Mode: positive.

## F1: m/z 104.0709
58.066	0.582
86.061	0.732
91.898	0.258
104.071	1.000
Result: The ion is C4H10NO2+. RT = 101 s Collision energy 35.
Ranked candidates for C4H9NO2 [M+H]+: azetidin-1-ylmethanediol, OC(O)N1CCC1 (8%); 1-amino-3-hydroxybutan-2-one, CC(O)C(=O)CN (in silico) (3%); other (89%)
Peaks: 58.066: C3H8N+ loss of CH2O2; 86.061: C4H8NO+ loss of H2O; 104.071: C4H10NO2+ (precursor)

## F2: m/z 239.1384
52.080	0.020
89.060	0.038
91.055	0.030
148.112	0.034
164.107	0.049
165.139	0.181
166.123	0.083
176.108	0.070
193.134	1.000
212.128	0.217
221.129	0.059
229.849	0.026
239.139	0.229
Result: The ion is C12H19N2O3+. RT = 34 s Collision energy 35.
Ranked candidates for C12H18N2O3 [M+H]+: O=C(O)C1C2CNCC(C2)C2CCCC(=O)N21 (4%); 2-amino-6-(2-formyl-5-methylpyrrol-1-yl)hexanoic acid, Cc1ccc(C=O)n1CCCCC(N)C(=O)O (in silico) (4%); O=C(O)C1CC2(CN1)CC1(CCCC1)NC2=O (3%); other (89%)
Peaks: 164.107: C10H14NO+ loss of C2H5NO2; 165.139: C10H17N2+ loss of C2H2O3; 166.123: C10H16NO+ loss of C2H3NO2; 176.108: C11H14NO+ loss of CH5NO2; 193.134: C11H17N2O+ loss of CH2O2; 212.128: C11H18NO3+ loss of HCN; 221.129: C12H17N2O2+ loss of H2O; 239.139: C12H19N2O3+ (precursor)

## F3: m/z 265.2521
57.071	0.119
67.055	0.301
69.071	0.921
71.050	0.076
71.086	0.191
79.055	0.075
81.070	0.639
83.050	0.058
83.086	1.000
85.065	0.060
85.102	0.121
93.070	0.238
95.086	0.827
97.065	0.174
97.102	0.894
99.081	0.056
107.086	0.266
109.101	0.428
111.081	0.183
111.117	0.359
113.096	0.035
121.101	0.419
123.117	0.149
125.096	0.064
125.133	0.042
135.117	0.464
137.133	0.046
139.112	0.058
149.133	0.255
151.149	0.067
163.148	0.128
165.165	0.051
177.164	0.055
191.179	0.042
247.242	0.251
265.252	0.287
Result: The ion is C18H33O+. Class: Fatty Acyls. RT = 107 s Collision energy 35.
Peaks: 57.071: C4H9+; 67.055: C5H7+; 69.071: C5H9+; 71.050: C4H7O+; 71.086: C5H11+; 79.055: C6H7+; 81.070: C6H9+; 83.050: C5H7O+; 83.086: C6H11+; 85.065: C5H9O+; 85.102: C6H13+; 93.070: C7H9+; 95.086: C7H11+; 97.065: C6H9O+; 97.102: C7H13+; 99.081: C6H11O+; 107.086: C8H11+; 109.101: C8H13+; 111.081: C7H11O+; 111.117: C8H15+; 121.101: C9H13+; 123.117: C9H15+; 125.096: C8H13O+; 125.133: C9H17+; 135.117: C10H15+; 137.133: C10H17+; 139.112: C9H15O+; 149.133: C11H17+; 151.149: C11H19+; 163.148: C12H19+; 165.165: C12H21+; 177.164: C13H21+ loss of C5H12O; 191.179: C14H23+ loss of C4H10O; 247.242: C18H31+ loss of H2O; 265.252: C18H33O+ (precursor)

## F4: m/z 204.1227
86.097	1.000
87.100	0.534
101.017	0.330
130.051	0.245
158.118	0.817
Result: The ion is C9H18NO4+. RT = 127 s Collision energy 35.
Peaks: 86.097: C5H12N+; 130.051: C5H8NO3+ loss of C4H10O; 158.118: C8H16NO2+ loss of CH2O2

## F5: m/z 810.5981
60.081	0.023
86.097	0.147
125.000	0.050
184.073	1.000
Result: Lipid: PC 38:4 (C46H84NO8P, [M+H]+). RT = 104 s Collision energy 35.
Peaks: 86.097: C5H12N+; 125.000: C2H6O4P+; 184.073: C5H15NO4P+

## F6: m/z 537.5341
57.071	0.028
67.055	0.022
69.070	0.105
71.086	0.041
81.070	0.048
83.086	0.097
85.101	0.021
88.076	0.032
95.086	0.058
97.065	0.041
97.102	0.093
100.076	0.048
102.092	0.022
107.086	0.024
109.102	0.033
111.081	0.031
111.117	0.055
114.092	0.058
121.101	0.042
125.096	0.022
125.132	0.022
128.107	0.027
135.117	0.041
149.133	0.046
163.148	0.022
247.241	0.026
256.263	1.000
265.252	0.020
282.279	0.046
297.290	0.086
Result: The ion is C34H69N2O2+. Class: Fatty Acyls. RT = 110 s Collision energy 35.
Peaks: 69.070: C5H9+; 71.086: C5H11+; 81.070: C6H9+; 83.086: C6H11+; 95.086: C7H11+; 97.065: C6H9O+; 97.102: C7H13+; 100.076: C5H10NO+; 111.117: C8H15+; 114.092: C6H12NO+; 121.101: C9H13+; 135.117: C10H15+; 149.133: C11H17+; 256.263: C16H34NO+; 282.279: C18H36NO+; 297.290: C18H37N2O+

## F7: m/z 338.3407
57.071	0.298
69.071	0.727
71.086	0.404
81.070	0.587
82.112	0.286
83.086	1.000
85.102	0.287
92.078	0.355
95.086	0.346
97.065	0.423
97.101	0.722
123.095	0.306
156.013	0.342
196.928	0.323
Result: The ion is C22H44NO+. RT = 48 s Collision energy 35.
Peaks: 57.071: C4H9+; 69.071: C5H9+; 71.086: C5H11+; 81.070: C6H9+; 83.086: C6H11+; 85.102: C6H13+; 95.086: C7H11+; 97.065: C6H9O+; 97.101: C7H13+

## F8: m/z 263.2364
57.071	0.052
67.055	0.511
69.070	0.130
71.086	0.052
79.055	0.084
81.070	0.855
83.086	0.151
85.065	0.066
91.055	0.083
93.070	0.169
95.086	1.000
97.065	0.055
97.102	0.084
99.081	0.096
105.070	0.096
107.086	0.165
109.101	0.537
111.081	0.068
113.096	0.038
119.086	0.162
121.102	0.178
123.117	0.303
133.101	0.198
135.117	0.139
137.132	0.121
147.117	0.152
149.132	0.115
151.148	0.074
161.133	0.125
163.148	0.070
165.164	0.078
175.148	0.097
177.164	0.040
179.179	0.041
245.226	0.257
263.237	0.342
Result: The ion is C18H31O+. Class: Fatty Acyls. RT = 110 s Collision energy 35.
Peaks: 57.071: C4H9+; 67.055: C5H7+; 69.070: C5H9+; 71.086: C5H11+; 79.055: C6H7+; 81.070: C6H9+; 83.086: C6H11+; 85.065: C5H9O+; 91.055: C7H7+; 93.070: C7H9+; 95.086: C7H11+; 97.065: C6H9O+; 97.102: C7H13+; 99.081: C6H11O+; 105.070: C8H9+; 107.086: C8H11+; 109.101: C8H13+; 111.081: C7H11O+; 119.086: C9H11+; 121.102: C9H13+; 123.117: C9H15+; 133.101: C10H13+; 135.117: C10H15+; 137.132: C10H17+; 147.117: C11H15+; 149.132: C11H17+; 151.148: C11H19+; 161.133: C12H17+; 163.148: C12H19+; 165.164: C12H21+ loss of C6H10O; 175.148: C13H19+ loss of C5H12O; 179.179: C13H23+ loss of C5H8O; 245.226: C18H29+ loss of H2O; 263.237: C18H31O+ (precursor)

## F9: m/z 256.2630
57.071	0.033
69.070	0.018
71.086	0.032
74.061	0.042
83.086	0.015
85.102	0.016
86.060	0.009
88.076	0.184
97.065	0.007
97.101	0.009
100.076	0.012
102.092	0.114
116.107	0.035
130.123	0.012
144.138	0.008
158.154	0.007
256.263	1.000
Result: Putatively Palmitamide (C16H33NO, [M+H]+): CCCCCCCCCCCCCCCC(N)=O Chain isomers are possible. May be an in-source fragment of F6. RT = 107 s Collision energy 35.
Peaks: 57.071: C4H9+; 69.070: C5H9+; 71.086: C5H11+; 74.061: C3H8NO+; 83.086: C6H11+; 85.102: C6H13+; 86.060: C4H8NO+; 88.076: C4H10NO+; 97.101: C7H13+; 100.076: C5H10NO+; 102.092: C5H12NO+; 116.107: C6H14NO+; 130.123: C7H16NO+; 144.138: C8H18NO+; 158.154: C9H20NO+ loss of C7H14; 256.263: C16H34NO+ (precursor)

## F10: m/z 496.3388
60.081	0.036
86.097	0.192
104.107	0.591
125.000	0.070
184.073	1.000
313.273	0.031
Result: lysophosphatidylcholine; LPC 16:0; C24H50NO7P; [M+H]+. RT = 114 s Collision energy 35.
Peaks: 86.097: C5H12N+; 104.107: C5H14NO+; 125.000: C2H6O4P+; 184.073: C5H15NO4P+

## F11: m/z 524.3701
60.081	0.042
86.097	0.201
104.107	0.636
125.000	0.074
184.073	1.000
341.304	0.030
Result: lysophosphatidylcholine; LPC 18:0; C26H54NO7P; [M+H]+. Branching and the place of the chain on the backbone are not determined. RT = 114 s Collision energy 35.
Peaks: 60.081: C3H10N+; 86.097: C5H12N+; 104.107: C5H14NO+; 125.000: C2H6O4P+; 184.073: C5H15NO4P+

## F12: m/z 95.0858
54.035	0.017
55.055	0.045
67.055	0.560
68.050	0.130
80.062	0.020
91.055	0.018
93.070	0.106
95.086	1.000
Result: The ion is C7H11+. RT = 34 s Collision energy 35.
Peaks: 55.055: C4H7+ loss of C3H4; 67.055: C5H7+ loss of C2H4; 95.086: C7H11+ (precursor)

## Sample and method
Organism or sample type: Mus musculus
Instrument: Thermo Q Exactive Orbitrap
Study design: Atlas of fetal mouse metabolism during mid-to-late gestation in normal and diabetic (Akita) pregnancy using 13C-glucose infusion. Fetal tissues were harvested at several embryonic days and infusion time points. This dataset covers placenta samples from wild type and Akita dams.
Sample metadata: method: HILIC, polarity switching, 13C-glucose tracing; material: placenta; genotype: wild type; chromatography: HILIC; SeQuant ZIC-HILIC (150 x 2.1mm,5um)
Study: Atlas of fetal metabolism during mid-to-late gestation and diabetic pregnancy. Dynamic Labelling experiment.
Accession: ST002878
